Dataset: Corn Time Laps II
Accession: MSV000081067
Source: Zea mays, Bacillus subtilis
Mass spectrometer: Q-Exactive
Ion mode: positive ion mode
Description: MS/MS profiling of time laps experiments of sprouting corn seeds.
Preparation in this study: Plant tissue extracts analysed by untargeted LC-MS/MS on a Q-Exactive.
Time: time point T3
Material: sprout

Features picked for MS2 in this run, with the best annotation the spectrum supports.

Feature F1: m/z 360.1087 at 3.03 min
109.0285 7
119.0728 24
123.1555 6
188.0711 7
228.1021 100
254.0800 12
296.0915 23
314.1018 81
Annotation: Formula only (level 4): C18H17NO7, [M+H]+.
Fragment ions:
109.0285 C6H5O2+
119.0728 C8H9N+•
188.0711 C11H10NO2+
228.1021 C14H14NO2+
296.0915 C17H14NO4+
314.1018 C17H16NO5+

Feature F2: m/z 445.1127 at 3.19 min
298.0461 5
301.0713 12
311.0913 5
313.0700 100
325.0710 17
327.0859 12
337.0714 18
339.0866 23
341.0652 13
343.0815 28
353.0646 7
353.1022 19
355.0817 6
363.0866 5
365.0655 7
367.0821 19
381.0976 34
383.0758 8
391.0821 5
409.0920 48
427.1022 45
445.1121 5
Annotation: Composition C22H21O10+; not identified further.
Fragment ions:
301.0713 C16H13O6+
311.0913 C18H15O5+
313.0700 C17H13O6+
325.0710 C18H13O6+
327.0859 C18H15O6+
337.0714 C19H13O6+
339.0866 C19H15O6+
341.0652 C18H13O7+
343.0815 C18H15O7+
353.0646 C19H13O7+
353.1022 C20H17O6+
355.0817 C19H15O7+
363.0866 C21H15O6+
365.0655 C20H13O7+
367.0821 C20H15O7+
381.0976 C21H17O7+
383.0758 C20H15O8+
391.0821 C22H15O7+
409.0920 C22H17O8+
427.1022 C22H19O9+
445.1121 C22H21O10+ precursor

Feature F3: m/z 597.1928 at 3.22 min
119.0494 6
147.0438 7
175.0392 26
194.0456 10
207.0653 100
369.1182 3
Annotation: C26H33N2O14+; most likely C26H29NO14 as [M+NH4]+. No structure assigned.
Fragment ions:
119.0494 C8H7O+
147.0438 C9H7O2+
175.0392 C10H7O3+
194.0456 C9H8NO4+
207.0653 C11H11O4+

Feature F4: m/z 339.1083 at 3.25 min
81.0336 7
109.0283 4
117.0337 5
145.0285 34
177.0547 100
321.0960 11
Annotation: Composition C16H19O8+; not identified further.
Fragment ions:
81.0336 C5H5O+
109.0283 C6H5O2+
117.0337 C8H5O+
145.0285 C9H5O2+
177.0547 C10H9O3+
321.0960 C16H17O7+

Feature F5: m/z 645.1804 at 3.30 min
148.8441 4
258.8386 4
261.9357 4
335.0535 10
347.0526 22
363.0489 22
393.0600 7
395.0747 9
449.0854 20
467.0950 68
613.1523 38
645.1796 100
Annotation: C29H34NaO15+; most likely C29H34O15 as [M+Na]+. No structure assigned.
Fragment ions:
335.0535 C17H12NaO6+
347.0526 C18H12NaO6+
363.0489 C18H12NaO7+
393.0600 C19H14NaO8+
395.0747 C19H16NaO8+
449.0854 C22H18NaO9+
467.0950 C22H20NaO10+
613.1523 C28H30NaO14+
645.1796 C29H34NaO15+ precursor

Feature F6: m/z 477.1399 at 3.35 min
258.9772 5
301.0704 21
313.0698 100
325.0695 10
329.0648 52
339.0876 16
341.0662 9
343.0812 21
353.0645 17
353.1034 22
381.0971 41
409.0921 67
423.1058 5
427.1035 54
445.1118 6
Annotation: C23H25O11+; most likely C23H24O11 as [M+H]+. No structure assigned.
Fragment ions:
301.0704 C16H13O6+
313.0698 C17H13O6+
329.0648 C17H13O7+
339.0876 C19H15O6+
341.0662 C18H13O7+
343.0812 C18H15O7+
353.1034 C20H17O6+
381.0971 C21H17O7+
409.0921 C22H17O8+
427.1035 C22H19O9+
445.1118 C22H21O10+

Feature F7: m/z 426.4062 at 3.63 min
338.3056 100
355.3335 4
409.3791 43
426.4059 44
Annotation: C25H52N3O2+; most likely C25H51N3O2 as [M+H]+. No structure assigned.
Fragment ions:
338.3056 C21H40NO2+
409.3791 C25H49N2O2+
426.4059 C25H52N3O2+ precursor
Structure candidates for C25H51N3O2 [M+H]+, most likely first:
CCCCCCCCCC(=O)CCCCCCCC(=O)NCCCNCCCCN (in silico) (9%)
CCCCCCCCCCC(=O)CCCCCCC(=O)NCCCNCCCCN (in silico) (4%)
something else (87%)

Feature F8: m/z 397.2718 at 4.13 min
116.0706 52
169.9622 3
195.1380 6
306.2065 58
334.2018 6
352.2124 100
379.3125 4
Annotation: Unassigned.

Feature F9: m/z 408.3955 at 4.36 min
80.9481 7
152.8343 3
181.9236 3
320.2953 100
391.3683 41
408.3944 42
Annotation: Composition C25H50N3O+; not identified further.
Fragment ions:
320.2953 C21H38NO+
391.3683 C25H47N2O+
408.3944 C25H50N3O+ precursor
Structure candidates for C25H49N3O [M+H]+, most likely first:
CCCCCC=CCC=CCCCCCCCC(=O)NCCCN(C)CCCN (14%)
something else (86%)

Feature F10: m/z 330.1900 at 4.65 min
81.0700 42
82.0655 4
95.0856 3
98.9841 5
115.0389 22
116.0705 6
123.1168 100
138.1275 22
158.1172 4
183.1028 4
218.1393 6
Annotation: C16H28NO6+; most likely C16H27NO6 as [M+H]+. No structure assigned. Class: Fatty Acyls.
Fragment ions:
81.0700 C6H9+
82.0655 C5H8N+
115.0389 C5H7O3+
116.0705 C5H10NO2+
123.1168 C9H15+
138.1275 C9H16N+
158.1172 C8H16NO2+
218.1393 C10H20NO4+

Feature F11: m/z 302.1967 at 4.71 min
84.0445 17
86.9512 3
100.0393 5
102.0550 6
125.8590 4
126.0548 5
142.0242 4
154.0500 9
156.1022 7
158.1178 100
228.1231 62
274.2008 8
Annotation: C15H28NO5+; most likely C15H27NO5 as [M+H]+. No structure assigned.
Fragment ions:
84.0445 C4H6NO+
100.0393 C4H6NO2+
102.0550 C4H8NO2+
126.0548 C6H8NO2+
154.0500 C7H8NO3+
156.1022 C8H14NO2+
158.1178 C8H16NO2+
228.1231 C11H18NO4+
274.2008 C14H28NO4+

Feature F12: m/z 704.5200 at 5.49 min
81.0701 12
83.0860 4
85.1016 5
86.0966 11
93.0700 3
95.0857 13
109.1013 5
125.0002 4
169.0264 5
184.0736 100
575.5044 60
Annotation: Lipid: PC 30:1 (C38H74NO8P, [M+H]+). Only the total of carbons and double bonds is known.
Fragment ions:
81.0701 C6H9+
85.1016 C6H13+
86.0966 C5H12N+
95.0857 C7H11+
109.1013 C8H13+
125.0002 C2H6O4P+
169.0264 C4H10O5P+
184.0736 C5H15NO4P+
575.5044 C37H67O4+

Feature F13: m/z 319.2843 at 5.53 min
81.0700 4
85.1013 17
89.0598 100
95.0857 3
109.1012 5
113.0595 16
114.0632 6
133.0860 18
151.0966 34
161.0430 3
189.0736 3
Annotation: Composition C18H39O4+; not identified further.
Fragment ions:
85.1013 C6H13+
109.1012 C8H13+
113.0595 C6H9O2+
151.0966 C6H15O4+

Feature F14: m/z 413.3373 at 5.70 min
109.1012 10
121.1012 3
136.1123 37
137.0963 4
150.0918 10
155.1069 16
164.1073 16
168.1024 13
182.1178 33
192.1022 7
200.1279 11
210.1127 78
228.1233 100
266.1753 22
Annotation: Best ion formula, uncertain: C23H45N2O4+.
Fragment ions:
109.1012 C8H13+
136.1123 C9H14N+
150.0918 C9H12NO+
155.1069 C9H15O2+
164.1073 C10H14NO+
168.1024 C9H14NO2+
182.1178 C10H16NO2+
192.1022 C11H14NO2+
200.1279 C10H18NO3+
210.1127 C11H16NO3+
228.1233 C11H18NO4+

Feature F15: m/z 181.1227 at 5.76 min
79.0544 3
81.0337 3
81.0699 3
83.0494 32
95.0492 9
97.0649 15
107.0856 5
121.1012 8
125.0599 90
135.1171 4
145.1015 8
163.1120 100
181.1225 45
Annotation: Composition C11H17O2+; not identified further.
Fragment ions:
83.0494 C5H7O+
95.0492 C6H7O+
97.0649 C6H9O+
107.0856 C8H11+
121.1012 C9H13+
125.0599 C7H9O2+
135.1171 C10H15+
145.1015 C11H13+
163.1120 C11H15O+
181.1225 C11H17O2+ precursor

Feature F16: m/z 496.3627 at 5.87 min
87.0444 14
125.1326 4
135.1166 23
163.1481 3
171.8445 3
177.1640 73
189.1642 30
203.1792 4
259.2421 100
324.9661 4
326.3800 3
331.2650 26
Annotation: C28H50NO6+; most likely C28H46O6 as [M+NH4]+. No structure assigned.
Fragment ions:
87.0444 C4H7O2+
135.1166 C10H15+
177.1640 C13H21+
189.1642 C14H21+
203.1792 C15H23+
259.2421 C19H31+

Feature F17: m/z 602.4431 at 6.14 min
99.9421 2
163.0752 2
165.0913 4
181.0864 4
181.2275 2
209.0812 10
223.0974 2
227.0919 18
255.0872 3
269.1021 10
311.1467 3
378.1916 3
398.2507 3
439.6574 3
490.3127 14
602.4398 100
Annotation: Unassigned.

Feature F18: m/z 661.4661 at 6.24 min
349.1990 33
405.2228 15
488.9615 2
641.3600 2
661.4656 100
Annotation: Composition C37H66NaO8+; not identified further.
Fragment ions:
349.1990 C18H30NaO5+
661.4656 C37H66NaO8+ precursor
Structure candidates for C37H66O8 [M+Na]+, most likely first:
CCCCCC(O)C=CC1C(O)CC(O)C1CC=CCC(=O)OC(CO)COC(=O)CCCCCCCCCCCCC(C)C (6%)
CCCCCCCCCCCCCCCC(=O)OCC(CO)OC(=O)CC=CCC1C(O)CC(O)C1C=CC(O)CCCCC (4%)
something else (90%)

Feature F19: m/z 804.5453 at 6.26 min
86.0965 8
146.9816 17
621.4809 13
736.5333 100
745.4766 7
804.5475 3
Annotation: No confident match or formula.

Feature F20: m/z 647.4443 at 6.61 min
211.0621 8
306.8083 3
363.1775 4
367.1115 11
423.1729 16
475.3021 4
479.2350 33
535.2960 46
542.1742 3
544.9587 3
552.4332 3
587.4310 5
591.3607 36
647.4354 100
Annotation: Unassigned.
